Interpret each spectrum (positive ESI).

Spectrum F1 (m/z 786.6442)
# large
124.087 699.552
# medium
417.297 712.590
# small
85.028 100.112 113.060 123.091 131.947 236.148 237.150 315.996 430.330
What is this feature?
Unknown. RT 11.9 min.

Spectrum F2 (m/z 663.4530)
# large
327.078 383.140 [C22H24O4P+] 439.203 [C26H32O4P+] 495.265 [C30H40O4P+] 551.328 [C34H48O4P+] 607.390 [C38H56O4P+]
# medium
663.453 [precursor]
# small
147.116 251.046
Which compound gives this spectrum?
Level 2: Tris(2,4-di-tert-butylphenyl)phosphate | C42H63O4P | [M+H]+ | CC(C)(C)c1ccc(OP(=O)(Oc2ccc(C(C)(C)C)cc2C(C)(C)C)Oc2ccc(C(C)(C)C)cc2C(C)(C)C)c(C(C)(C)C)c1. Class: Organic acids and derivatives > Organic phosphoric acids and derivatives. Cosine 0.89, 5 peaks. RT 11.9 min.

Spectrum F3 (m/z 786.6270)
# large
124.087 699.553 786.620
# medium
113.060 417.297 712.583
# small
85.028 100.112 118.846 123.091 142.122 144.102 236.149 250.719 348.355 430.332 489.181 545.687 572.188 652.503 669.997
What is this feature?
Not annotated. RT 11.8 min.

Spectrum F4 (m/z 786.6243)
# large
124.087 699.553 [C44H75O6+] 786.622 [precursor]
# medium
113.060 [C6H9O2+] 236.149 [C10H22NO5+] 417.297 712.580
# small
85.028 [C4H5O2+] 86.936 95.086 130.007 144.102 [C7H14NO2+] 395.316 [C24H43O4+] 500.393 524.330 588.207 658.791 771.579
What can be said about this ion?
DGTS 38:5, C48H83NO7, [M+H]+; DGTS or DGTA betaine lipid by its class-specific fragments. RT 11.7 min.

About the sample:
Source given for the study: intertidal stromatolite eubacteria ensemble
Mass spectrometer: Q Exactive
Preparation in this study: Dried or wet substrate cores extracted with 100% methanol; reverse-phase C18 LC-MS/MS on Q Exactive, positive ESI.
Core depth: middle
Material: stromatolite substrate core
Extract: methanol (100%)
Method: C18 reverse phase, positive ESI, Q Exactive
Time: day 1
Setting: Middle of pool
Data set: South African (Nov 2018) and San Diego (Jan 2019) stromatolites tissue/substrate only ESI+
